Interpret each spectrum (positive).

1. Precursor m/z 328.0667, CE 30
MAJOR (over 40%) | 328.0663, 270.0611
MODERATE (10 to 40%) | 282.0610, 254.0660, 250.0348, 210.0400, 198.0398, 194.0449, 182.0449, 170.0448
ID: Ion formula C13H14NO9+; adduct and structure open. Elutes at 169 s.
Fragment ions: 170.0448 C7H8NO4+ | 182.0449 C8H8NO4+ | 194.0449 C9H8NO4+ | 198.0398 C8H8NO5+ | 210.0400 C9H8NO5+ | 250.0348 C11H8NO6+ loss of C2H6O3 | 254.0660 C11H12NO6+ loss of C2H2O3 | 270.0611 C11H12NO7+ loss of C2H2O2 | 282.0610 C12H12NO7+ loss of CH2O2 | 328.0663 C13H14NO9+ precursor

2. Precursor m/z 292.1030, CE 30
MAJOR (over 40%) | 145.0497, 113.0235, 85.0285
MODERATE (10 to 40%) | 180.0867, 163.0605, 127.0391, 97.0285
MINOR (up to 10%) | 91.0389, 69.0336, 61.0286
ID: Ion formula C11H18NO8+; adduct and structure open. Elutes at 169 s.
Fragment ions: 61.0286 C2H5O2+ | 69.0336 C4H5O+ | 85.0285 C4H5O2+ | 91.0389 C3H7O3+ | 97.0285 C5H5O2+ | 113.0235 C5H5O3+ | 127.0391 C6H7O3+ | 145.0497 C6H9O4+ | 163.0605 C6H11O5+ | 180.0867 C6H14NO5+

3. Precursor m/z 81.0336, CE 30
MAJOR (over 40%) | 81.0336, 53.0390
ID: Ion formula C5H5O+; adduct and structure open. Elutes at 170 s.
Fragment ions: 53.0390 C4H5+ loss of CO | 81.0336 C5H5O+ precursor

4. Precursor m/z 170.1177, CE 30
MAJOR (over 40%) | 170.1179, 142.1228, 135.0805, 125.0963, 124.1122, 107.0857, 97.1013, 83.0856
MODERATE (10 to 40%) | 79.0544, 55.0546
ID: Ion formula C9H16NO2+; adduct and structure open. Elutes at 170 s.
Fragment ions: 55.0546 C4H7+ | 79.0544 C6H7+ loss of C3H9NO2 | 83.0856 C6H11+ loss of C3H5NO2 | 97.1013 C7H13+ loss of C2H3NO2 | 107.0857 C8H11+ loss of CH5NO2 | 124.1122 C8H14N+ loss of CH2O2 | 125.0963 C8H13O+ loss of CH3NO | 135.0805 C9H11O+ loss of H2O + NH3 | 142.1228 C8H16NO+ loss of CO | 170.1179 C9H16NO2+ precursor

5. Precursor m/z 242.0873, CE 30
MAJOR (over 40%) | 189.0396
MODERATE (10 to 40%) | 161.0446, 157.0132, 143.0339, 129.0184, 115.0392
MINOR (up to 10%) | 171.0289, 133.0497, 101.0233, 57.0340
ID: Ion C7H16NO8+, likely [M+NH4]+ of C7H12O8; structure open. Elutes at 170 s.
Fragment ions: 57.0340 C3H5O+ | 101.0233 C4H5O3+ | 115.0392 C5H7O3+ | 129.0184 C5H5O4+ | 133.0497 C5H9O4+ | 143.0339 C6H7O4+ loss of CH9NO4 | 157.0132 C6H5O5+ loss of CH11NO3 | 161.0446 C6H9O5+ loss of CH7NO3 | 171.0289 C7H7O5+ loss of H9NO3 | 189.0396 C7H9O6+ loss of 2 H2O + NH3
Chance of each structure for C7H12O8 [M+NH4]+: 2,3,5-trihydroxy-4-methoxyhexanedioic acid, COC(C(O)C(=O)O)C(O)C(O)C(=O)O, p=0.07 | 3,4,5,6-tetrahydroxy-4-methoxyoxane-2-carboxylic acid, COC1(O)C(O)C(O)OC(C(=O)O)C1O, p=0.04 | 3,4,5,6-tetrahydroxy-3-methoxyoxane-2-carboxylic acid, COC1(O)C(C(=O)O)OC(O)C(O)C1O, p=0.04 | 2,3,4-trihydroxy-5-methoxyhexanedioic acid, COC(C(=O)O)C(O)C(O)C(O)C(=O)O (in silico), p=0.03 | other, p=0.82

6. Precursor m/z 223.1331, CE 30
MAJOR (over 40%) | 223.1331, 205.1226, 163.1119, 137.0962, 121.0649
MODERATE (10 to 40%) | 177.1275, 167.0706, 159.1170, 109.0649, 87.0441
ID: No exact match. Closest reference: 2-(6-hydroxy-6-methyloctyl)-2H-furan-5-one, CCC(C)(O)CCCCCC1C=CC(=O)O1 ([M+H-H2O]+ 209.1536), shifted by +13.9793 (+O -H2). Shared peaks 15, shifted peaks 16. Ion formula C13H19O3+. Most simply CH2 oxidized to a carbonyl, position undetermined. The link is tentative. Elutes at 170 s.
Fragment ions: 109.0649 C7H9O+ | 121.0649 C8H9O+ | 137.0962 C9H13O+ loss of C4H6O2 | 163.1119 C11H15O+ loss of C2H4O2 | 167.0706 C9H11O3+ loss of C4H8 | 177.1275 C12H17O+ loss of CH2O2 | 205.1226 C13H17O2+ loss of H2O | 223.1331 C13H19O3+ precursor

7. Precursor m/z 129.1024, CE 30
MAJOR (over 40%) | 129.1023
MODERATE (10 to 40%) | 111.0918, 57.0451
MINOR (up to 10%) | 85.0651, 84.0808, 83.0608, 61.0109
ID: Ion formula C6H13N2O+; adduct and structure open. Elutes at 170 s.
Fragment ions: 57.0451 C2H5N2+ loss of C4H8O | 83.0608 C4H7N2+ loss of C2H6O | 84.0808 C5H10N+ loss of CH3NO | 85.0651 C5H9O+ loss of CH4N2 | 111.0918 C6H11N2+ loss of H2O | 129.1023 C6H13N2O+ precursor

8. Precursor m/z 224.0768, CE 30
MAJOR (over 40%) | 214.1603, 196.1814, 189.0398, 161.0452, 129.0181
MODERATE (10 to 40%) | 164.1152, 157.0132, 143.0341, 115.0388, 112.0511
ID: Ion C7H14NO7+, likely [M+NH4]+ of C7H10O7; structure open. Elutes at 171 s.
Fragment ions: 115.0388 C5H7O3+ | 129.0181 C5H5O4+ loss of C2H9NO3 | 143.0341 C6H7O4+ loss of CH7NO3 | 157.0132 C6H5O5+ loss of CH9NO2 | 161.0452 C6H9O5+ loss of CH5NO2 | 189.0398 C7H9O6+ loss of H2O + NH3

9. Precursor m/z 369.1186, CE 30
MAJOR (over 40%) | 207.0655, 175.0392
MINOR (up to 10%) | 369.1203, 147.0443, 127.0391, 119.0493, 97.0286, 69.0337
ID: Ion formula C17H21O9+; adduct and structure open. Elutes at 171 s.
Fragment ions: 69.0337 C4H5O+ | 97.0286 C5H5O2+ | 119.0493 C8H7O+ | 127.0391 C6H7O3+ | 147.0443 C9H7O2+ | 175.0392 C10H7O3+ | 207.0655 C11H11O4+ | 369.1203 C17H21O9+ precursor

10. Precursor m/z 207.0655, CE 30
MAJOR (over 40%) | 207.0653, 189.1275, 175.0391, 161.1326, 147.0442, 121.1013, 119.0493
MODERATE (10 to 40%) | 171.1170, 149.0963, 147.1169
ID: Ion formula C11H11O4+; adduct and structure open. May be an in-source fragment. Elutes at 171 s.
Fragment ions: 119.0493 C8H7O+ loss of C3H4O3 | 147.0442 C9H7O2+ loss of C2H4O2 | 175.0391 C10H7O3+ loss of CH4O | 207.0653 C11H11O4+ precursor

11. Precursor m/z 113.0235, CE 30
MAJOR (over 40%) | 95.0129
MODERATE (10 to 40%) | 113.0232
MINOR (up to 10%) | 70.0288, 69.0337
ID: Ion formula C5H5O3+; adduct and structure open. Elutes at 171 s.
Fragment ions: 69.0337 C4H5O+ loss of CO2 | 95.0129 C5H3O2+ loss of H2O | 113.0232 C5H5O3+ precursor

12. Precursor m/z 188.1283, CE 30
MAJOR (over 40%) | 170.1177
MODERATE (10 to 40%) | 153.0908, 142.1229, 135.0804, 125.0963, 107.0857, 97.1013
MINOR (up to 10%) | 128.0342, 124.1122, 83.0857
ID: Ion C9H18NO3+, likely [M+H]+ of C9H17NO3; structure open. Elutes at 172 s.
Fragment ions: 83.0857 C6H11+ | 97.1013 C7H13+ loss of C2H5NO3 | 107.0857 C8H11+ loss of CH7NO3 | 124.1122 C8H14N+ loss of CH2O2 + H2O | 125.0963 C8H13O+ loss of CH5NO2 | 135.0804 C9H11O+ loss of 2 H2O + NH3 | 142.1229 C8H16NO+ loss of CH2O2 | 153.0908 C9H13O2+ loss of H2O + NH3 | 170.1177 C9H16NO2+ loss of H2O
Chance of each structure for C9H17NO3 [M+H]+: 9-amino-9-oxononanoic acid, NC(=O)CCCCCCCC(=O)O, p=0.35 | 8-amino-7-oxononanoic acid, CC(N)C(=O)CCCCCC(=O)O, p=0.07 | 8-amino-2-methyl-8-oxooctanoic acid, CC(CCCCCC(N)=O)C(=O)O, p=0.05 | other, p=0.53

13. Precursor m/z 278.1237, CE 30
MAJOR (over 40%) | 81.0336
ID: Ion C11H20NO7+, likely [M+NH4]+ of C11H16O7; structure open. Elutes at 172 s.
Fragment ions: 81.0336 C5H5O+
Chance of each structure for C11H16O7 [M+NH4]+: 2-(furan-2-ylmethoxy)-6-(hydroxymethyl)oxane-3,4,5-triol, OCC1OC(OCc2ccco2)C(O)C(O)C1O (in silico), p=0.19 | beta-Furfuryl-beta-glucoside, OCC1OC(OCc2ccoc2)C(O)C(O)C1O, p=0.06 | other, p=0.75

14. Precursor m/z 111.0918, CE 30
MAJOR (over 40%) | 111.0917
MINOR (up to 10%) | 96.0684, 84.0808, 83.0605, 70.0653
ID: Ion formula C6H11N2+; adduct and structure open. Elutes at 172 s.
Fragment ions: 70.0653 C4H8N+ loss of C2H3N | 83.0605 C4H7N2+ loss of C2H4 | 84.0808 C5H10N+ loss of HCN | 111.0917 C6H11N2+ precursor

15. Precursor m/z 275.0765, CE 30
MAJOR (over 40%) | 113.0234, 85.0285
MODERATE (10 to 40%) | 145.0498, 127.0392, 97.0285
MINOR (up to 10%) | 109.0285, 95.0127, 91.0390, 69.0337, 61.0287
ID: Ion C11H15O8+, likely [M+H]+ of C11H14O8; structure open. Likely class: Organooxygen compounds. Elutes at 172 s.
Fragment ions: 61.0287 C2H5O2+ | 69.0337 C4H5O+ | 85.0285 C4H5O2+ | 91.0390 C3H7O3+ | 95.0127 C5H3O2+ | 97.0285 C5H5O2+ | 109.0285 C6H5O2+ | 113.0234 C5H5O3+ | 127.0392 C6H7O3+ | 145.0498 C6H9O4+
Chance of each structure for C11H14O8 [M+H]+: Erigeroside, O=c1ccocc1OC1OC(CO)C(O)C(O)C1O, p=0.22 | O=C(OC1OC(CO)C(O)C(O)C1O)c1ccco1 (in silico), p=0.13 | other, p=0.65

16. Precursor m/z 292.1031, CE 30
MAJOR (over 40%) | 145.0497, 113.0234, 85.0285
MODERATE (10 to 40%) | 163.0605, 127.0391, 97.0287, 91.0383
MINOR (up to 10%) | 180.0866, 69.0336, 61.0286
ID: Ion formula C11H18NO8+; adduct and structure open. Elutes at 173 s.
Fragment ions: 61.0286 C2H5O2+ | 69.0336 C4H5O+ | 85.0285 C4H5O2+ | 91.0383 C3H7O3+ | 97.0287 C5H5O2+ | 113.0234 C5H5O3+ | 127.0391 C6H7O3+ | 145.0497 C6H9O4+ | 163.0605 C6H11O5+ | 180.0866 C6H14NO5+

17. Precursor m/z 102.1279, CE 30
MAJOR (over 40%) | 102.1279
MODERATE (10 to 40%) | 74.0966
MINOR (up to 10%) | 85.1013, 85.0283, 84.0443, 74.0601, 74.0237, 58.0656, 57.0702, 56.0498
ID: Ion C6H16N+, likely [M+H]+ of C6H15N; structure open. Likely class: Organonitrogen compounds. Elutes at 173 s.
Fragment ions: 57.0702 C4H9+ loss of C2H7N | 58.0656 C3H8N+ loss of C3H8 | 74.0966 C4H12N+ loss of C2H4 | 85.1013 C6H13+ loss of NH3 | 102.1279 C6H16N+ precursor
Chance of each structure for C6H15N [M+H]+: Triethylamine, CCN(CC)CC, p=0.35 | other, p=0.65

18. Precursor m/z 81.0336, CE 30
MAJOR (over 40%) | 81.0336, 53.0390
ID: Ion formula C5H5O+; adduct and structure open. Elutes at 173 s.
Fragment ions: 53.0390 C4H5+ loss of CO | 81.0336 C5H5O+ precursor

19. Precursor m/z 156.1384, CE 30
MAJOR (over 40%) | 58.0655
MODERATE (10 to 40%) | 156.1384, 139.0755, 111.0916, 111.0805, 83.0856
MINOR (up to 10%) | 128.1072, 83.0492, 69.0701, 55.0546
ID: Ion formula C9H18NO+; adduct and structure open. Elutes at 173 s.
Fragment ions: 55.0546 C4H7+ | 58.0655 C3H8N+ loss of C6H10O | 69.0701 C5H9+ loss of C4H9NO | 83.0492 C5H7O+ loss of C4H11N | 83.0856 C6H11+ loss of C3H7NO | 111.0805 C7H11O+ loss of C2H7N | 128.1072 C7H14NO+ loss of C2H4 | 156.1384 C9H18NO+ precursor
Chance of each structure for C9H17NO [M+H]+: Triacetonamine, CC1(C)CC(=O)CC(C)(C)N1, p=0.16 | other, p=0.84

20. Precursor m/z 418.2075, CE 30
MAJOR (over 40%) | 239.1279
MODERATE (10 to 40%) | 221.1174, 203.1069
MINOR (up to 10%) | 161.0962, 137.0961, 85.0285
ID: Ion C19H32NO9+, likely [M+NH4]+ of C19H28O9; structure open. Elutes at 173 s.
Fragment ions: 85.0285 C4H5O2+ | 161.0962 C11H13O+ | 203.1069 C13H15O2+ | 221.1174 C13H17O3+ | 239.1279 C13H19O4+
Chance of each structure for C19H28O9 [M+NH4]+: CC(=O)C=CC12OC1(C)C(=O)C(OC1OC(CO)C(O)C(O)C1O)CC2(C)C, p=0.21 | Hexose +, CC1=CC(=O)CC(C)(C)C1(O)C=CC(=O)COC1OC(CO)C(O)C(O)C1O, p=0.08 | CC(=O)C=CC12OC1(C)C(OC1OC(CO)C(O)C(O)C1O)C(=O)CC2(C)C (in silico), p=0.06 | other, p=0.65

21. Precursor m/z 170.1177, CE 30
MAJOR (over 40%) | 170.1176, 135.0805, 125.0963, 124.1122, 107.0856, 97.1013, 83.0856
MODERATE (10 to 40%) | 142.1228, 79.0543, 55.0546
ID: Ion formula C9H16NO2+; adduct and structure open. Elutes at 174 s.
Fragment ions: 55.0546 C4H7+ | 79.0543 C6H7+ loss of C3H9NO2 | 83.0856 C6H11+ loss of C3H5NO2 | 97.1013 C7H13+ loss of C2H3NO2 | 107.0856 C8H11+ loss of CH5NO2 | 124.1122 C8H14N+ loss of CH2O2 | 125.0963 C8H13O+ loss of CH3NO | 135.0805 C9H11O+ loss of H2O + NH3 | 142.1228 C8H16NO+ loss of CO | 170.1176 C9H16NO2+ precursor

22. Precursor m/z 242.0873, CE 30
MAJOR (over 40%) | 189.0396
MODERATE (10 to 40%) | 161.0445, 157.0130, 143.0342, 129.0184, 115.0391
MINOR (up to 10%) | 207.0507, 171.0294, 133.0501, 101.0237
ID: Ion C7H16NO8+, likely [M+NH4]+ of C7H12O8; structure open. Elutes at 174 s.
Fragment ions: 101.0237 C4H5O3+ | 115.0391 C5H7O3+ | 129.0184 C5H5O4+ | 133.0501 C5H9O4+ | 143.0342 C6H7O4+ loss of CH9NO4 | 157.0130 C6H5O5+ loss of CH11NO3 | 161.0445 C6H9O5+ loss of CH7NO3 | 171.0294 C7H7O5+ loss of H9NO3 | 189.0396 C7H9O6+ loss of 2 H2O + NH3 | 207.0507 C7H11O7+ loss of H2O + NH3
Chance of each structure for C7H12O8 [M+NH4]+: 2,3,5-trihydroxy-4-methoxyhexanedioic acid, COC(C(O)C(=O)O)C(O)C(O)C(=O)O, p=0.07 | 3,4,5,6-tetrahydroxy-4-methoxyoxane-2-carboxylic acid, COC1(O)C(O)C(O)OC(C(=O)O)C1O, p=0.04 | 3,4,5,6-tetrahydroxy-3-methoxyoxane-2-carboxylic acid, COC1(O)C(C(=O)O)OC(O)C(O)C1O, p=0.04 | 2,3,4-trihydroxy-5-methoxyhexanedioic acid, COC(C(=O)O)C(O)C(O)C(O)C(=O)O (in silico), p=0.03 | other, p=0.82

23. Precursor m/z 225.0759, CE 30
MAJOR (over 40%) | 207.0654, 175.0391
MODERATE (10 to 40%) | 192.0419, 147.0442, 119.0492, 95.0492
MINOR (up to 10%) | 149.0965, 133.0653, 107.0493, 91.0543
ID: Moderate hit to Sinapic acid, COc1cc(C=CC(=O)O)cc(OC)c1O; C11H12O5 as [M+H]+. The formula is firmer than the structure. Elutes at 174 s.
Fragment ions: 91.0543 C7H7+ | 95.0492 C6H7O+ | 119.0492 C8H7O+ | 147.0442 C9H7O2+ loss of C2H6O3 | 175.0391 C10H7O3+ loss of CH6O2 | 192.0419 C10H8O4+• | 207.0654 C11H11O4+ loss of H2O

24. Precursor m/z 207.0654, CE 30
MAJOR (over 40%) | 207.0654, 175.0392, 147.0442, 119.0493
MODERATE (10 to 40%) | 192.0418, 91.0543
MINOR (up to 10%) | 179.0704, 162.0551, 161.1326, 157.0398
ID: Ion formula C11H11O4+; adduct and structure open. Likely class: Cinnamic acids and derivatives. May be an in-source fragment. Elutes at 174 s.
Fragment ions: 91.0543 C7H7+ | 119.0493 C8H7O+ loss of C3H4O3 | 147.0442 C9H7O2+ loss of C2H4O2 | 175.0392 C10H7O3+ loss of CH4O | 179.0704 C10H11O3+ loss of CO | 192.0418 C10H8O4+• | 207.0654 C11H11O4+ precursor

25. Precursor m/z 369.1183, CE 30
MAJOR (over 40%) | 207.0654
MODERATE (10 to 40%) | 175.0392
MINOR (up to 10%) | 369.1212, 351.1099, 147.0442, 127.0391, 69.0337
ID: Ion formula C17H21O9+; adduct and structure open. Elutes at 174 s.
Fragment ions: 69.0337 C4H5O+ | 127.0391 C6H7O3+ | 147.0442 C9H7O2+ | 175.0392 C10H7O3+ | 207.0654 C11H11O4+ | 369.1212 C17H21O9+ precursor

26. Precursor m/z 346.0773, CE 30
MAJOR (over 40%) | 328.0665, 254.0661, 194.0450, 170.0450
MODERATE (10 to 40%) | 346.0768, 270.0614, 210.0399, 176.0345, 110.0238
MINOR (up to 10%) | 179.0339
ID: Ion formula C13H16NO10+; adduct and structure open. Elutes at 175 s.
Fragment ions: 110.0238 C5H4NO2+ | 170.0450 C7H8NO4+ | 176.0345 C9H6NO3+ | 179.0339 C9H7O4+ | 194.0450 C9H8NO4+ | 210.0399 C9H8NO5+ | 254.0661 C11H12NO6+ loss of C2H4O4 | 270.0614 C11H12NO7+ loss of C2H4O3 | 328.0665 C13H14NO9+ loss of H2O | 346.0768 C13H16NO10+ precursor

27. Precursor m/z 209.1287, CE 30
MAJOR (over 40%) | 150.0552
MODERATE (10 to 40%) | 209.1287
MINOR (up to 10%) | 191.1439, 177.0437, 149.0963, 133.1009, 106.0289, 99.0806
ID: Ion C11H17N2O2+, likely [M]+ of C11H17N2O2; structure open. Elutes at 175 s.
Fragment ions: 106.0289 C6H4NO+ | 150.0552 C8H8NO2+ loss of C3H9N | 209.1287 C11H17N2O2+ precursor

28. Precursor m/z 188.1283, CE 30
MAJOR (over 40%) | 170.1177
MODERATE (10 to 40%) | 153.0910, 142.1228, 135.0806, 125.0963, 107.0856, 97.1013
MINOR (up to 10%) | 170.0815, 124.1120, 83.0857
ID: Ion C9H18NO3+, likely [M+H]+ of C9H17NO3; structure open. Likely class: Fatty Acyls. Elutes at 175 s.
Fragment ions: 83.0857 C6H11+ | 97.1013 C7H13+ loss of C2H5NO3 | 107.0856 C8H11+ loss of CH7NO3 | 124.1120 C8H14N+ loss of CH2O2 + H2O | 125.0963 C8H13O+ loss of CH5NO2 | 135.0806 C9H11O+ loss of 2 H2O + NH3 | 142.1228 C8H16NO+ loss of CH2O2 | 153.0910 C9H13O2+ loss of H2O + NH3 | 170.1177 C9H16NO2+ loss of H2O
Chance of each structure for C9H17NO3 [M+H]+: 9-amino-9-oxononanoic acid, NC(=O)CCCCCCCC(=O)O, p=0.35 | 8-amino-7-oxononanoic acid, CC(N)C(=O)CCCCCC(=O)O, p=0.07 | 8-amino-2-methyl-8-oxooctanoic acid, CC(CCCCCC(N)=O)C(=O)O, p=0.05 | other, p=0.53

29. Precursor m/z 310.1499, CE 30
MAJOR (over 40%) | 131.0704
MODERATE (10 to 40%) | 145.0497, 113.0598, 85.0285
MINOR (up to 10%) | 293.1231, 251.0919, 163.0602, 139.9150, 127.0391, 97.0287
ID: Ion C12H24NO8+, likely [M+NH4]+ of C12H20O8; structure open. Elutes at 176 s.
Fragment ions: 85.0285 C4H5O2+ | 97.0287 C5H5O2+ | 113.0598 C6H9O2+ | 127.0391 C6H7O3+ | 131.0704 C6H11O3+ | 145.0497 C6H9O4+ | 163.0602 C6H11O5+

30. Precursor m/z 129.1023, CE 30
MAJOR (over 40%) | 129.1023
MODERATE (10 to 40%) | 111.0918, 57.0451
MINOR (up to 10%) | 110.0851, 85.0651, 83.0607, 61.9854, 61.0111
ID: Ion formula C6H13N2O+; adduct and structure open. Elutes at 177 s.
Fragment ions: 57.0451 C2H5N2+ loss of C4H8O | 83.0607 C4H7N2+ loss of C2H6O | 85.0651 C5H9O+ loss of CH4N2 | 111.0918 C6H11N2+ loss of H2O | 129.1023 C6H13N2O+ precursor

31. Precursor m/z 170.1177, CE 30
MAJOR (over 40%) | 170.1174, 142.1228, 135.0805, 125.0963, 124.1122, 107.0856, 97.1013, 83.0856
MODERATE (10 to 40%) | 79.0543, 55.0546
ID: Ion formula C9H16NO2+; adduct and structure open. Elutes at 177 s.
Fragment ions: 55.0546 C4H7+ | 79.0543 C6H7+ loss of C3H9NO2 | 83.0856 C6H11+ loss of C3H5NO2 | 97.1013 C7H13+ loss of C2H3NO2 | 107.0856 C8H11+ loss of CH5NO2 | 124.1122 C8H14N+ loss of CH2O2 | 125.0963 C8H13O+ loss of CH3NO | 135.0805 C9H11O+ loss of H2O + NH3 | 142.1228 C8H16NO+ loss of CO | 170.1174 C9H16NO2+ precursor

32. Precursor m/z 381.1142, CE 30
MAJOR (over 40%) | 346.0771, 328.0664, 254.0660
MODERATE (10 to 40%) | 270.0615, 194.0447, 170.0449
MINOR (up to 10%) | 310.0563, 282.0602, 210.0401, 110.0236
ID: Ion C13H21N2O11+, likely [M+NH4]+ of C13H17NO11; structure open. Elutes at 177 s.
Fragment ions: 110.0236 C5H4NO2+ | 170.0449 C7H8NO4+ | 194.0447 C9H8NO4+ | 254.0660 C11H12NO6+ | 270.0615 C11H12NO7+ | 282.0602 C12H12NO7+ loss of CH9NO4 | 310.0563 C13H12NO8+ loss of H9NO3 | 328.0664 C13H14NO9+ loss of 2 H2O + NH3 | 346.0771 C13H16NO10+ loss of H2O + NH3

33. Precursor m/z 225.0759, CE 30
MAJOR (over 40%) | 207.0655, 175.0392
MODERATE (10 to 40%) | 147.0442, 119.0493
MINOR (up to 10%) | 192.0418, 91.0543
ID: Sinapic acid, C11H12O5, [M+H]+, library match (level 2). SMILES COc1cc(C=CC(=O)O)cc(OC)c1O. Elutes at 177 s.
Fragment ions: 91.0543 C7H7+ benzyl/tropylium | 119.0493 C8H7O+ | 147.0442 C9H7O2+ coumaroyl acylium | 175.0392 C10H7O3+ loss of CH6O2 | 207.0655 C11H11O4+ loss of H2O

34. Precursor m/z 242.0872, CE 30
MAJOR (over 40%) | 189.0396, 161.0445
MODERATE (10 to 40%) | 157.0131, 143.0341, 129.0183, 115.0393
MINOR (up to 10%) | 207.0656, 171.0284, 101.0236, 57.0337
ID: Ion C7H16NO8+, likely [M+NH4]+ of C7H12O8; structure open. Elutes at 177 s.
Fragment ions: 57.0337 C3H5O+ | 101.0236 C4H5O3+ | 115.0393 C5H7O3+ | 129.0183 C5H5O4+ | 143.0341 C6H7O4+ loss of CH9NO4 | 157.0131 C6H5O5+ loss of CH11NO3 | 161.0445 C6H9O5+ loss of CH7NO3 | 171.0284 C7H7O5+ loss of H9NO3 | 189.0396 C7H9O6+ loss of 2 H2O + NH3
Chance of each structure for C7H12O8 [M+NH4]+: 2,3,5-trihydroxy-4-methoxyhexanedioic acid, COC(C(O)C(=O)O)C(O)C(O)C(=O)O, p=0.07 | 3,4,5,6-tetrahydroxy-4-methoxyoxane-2-carboxylic acid, COC1(O)C(O)C(O)OC(C(=O)O)C1O, p=0.04 | 3,4,5,6-tetrahydroxy-3-methoxyoxane-2-carboxylic acid, COC1(O)C(C(=O)O)OC(O)C(O)C1O, p=0.04 | 2,3,4-trihydroxy-5-methoxyhexanedioic acid, COC(C(=O)O)C(O)C(O)C(O)C(=O)O (in silico), p=0.03 | other, p=0.82

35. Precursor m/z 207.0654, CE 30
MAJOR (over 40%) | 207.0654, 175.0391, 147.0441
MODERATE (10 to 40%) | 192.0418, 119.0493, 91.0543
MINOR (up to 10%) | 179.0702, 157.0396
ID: Ion formula C11H11O4+; adduct and structure open. May be an in-source fragment. Elutes at 178 s.
Fragment ions: 91.0543 C7H7+ | 119.0493 C8H7O+ loss of C3H4O3 | 147.0441 C9H7O2+ loss of C2H4O2 | 175.0391 C10H7O3+ loss of CH4O | 179.0702 C10H11O3+ loss of CO | 192.0418 C10H8O4+• | 207.0654 C11H11O4+ precursor

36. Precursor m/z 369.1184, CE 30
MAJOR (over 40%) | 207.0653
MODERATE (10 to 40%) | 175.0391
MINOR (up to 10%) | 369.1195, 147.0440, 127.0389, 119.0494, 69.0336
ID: Ion formula C17H21O9+; adduct and structure open. Elutes at 178 s.
Fragment ions: 69.0336 C4H5O+ | 127.0389 C6H7O3+ | 147.0440 C9H7O2+ | 175.0391 C10H7O3+ | 207.0653 C11H11O4+ | 369.1195 C17H21O9+ precursor

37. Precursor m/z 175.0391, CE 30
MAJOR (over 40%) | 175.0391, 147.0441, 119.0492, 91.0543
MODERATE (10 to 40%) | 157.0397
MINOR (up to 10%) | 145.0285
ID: Ion formula C10H7O3+; adduct and structure open. May be an in-source fragment. Elutes at 178 s.
Fragment ions: 91.0543 C7H7+ loss of C3O3 | 119.0492 C8H7O+ loss of C2O2 | 147.0441 C9H7O2+ loss of CO | 175.0391 C10H7O3+ precursor

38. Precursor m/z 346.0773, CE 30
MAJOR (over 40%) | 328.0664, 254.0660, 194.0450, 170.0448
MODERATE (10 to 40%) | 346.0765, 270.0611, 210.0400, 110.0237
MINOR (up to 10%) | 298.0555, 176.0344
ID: Ion formula C13H16NO10+; adduct and structure open. Elutes at 178 s.
Fragment ions: 110.0237 C5H4NO2+ | 170.0448 C7H8NO4+ | 176.0344 C9H6NO3+ | 194.0450 C9H8NO4+ | 210.0400 C9H8NO5+ | 254.0660 C11H12NO6+ loss of C2H4O4 | 270.0611 C11H12NO7+ loss of C2H4O3 | 298.0555 C12H12NO8+ loss of CH4O2 | 328.0664 C13H14NO9+ loss of H2O | 346.0765 C13H16NO10+ precursor

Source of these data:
Organism or sample type: Arabidopsis thaliana
Acquired on: Thermo Q Exactive HF hybrid Orbitrap
Method: HILIC amide, positive mode
Material: plant tissue
Study: Arabidopsis Nit1 knockout metabolomics
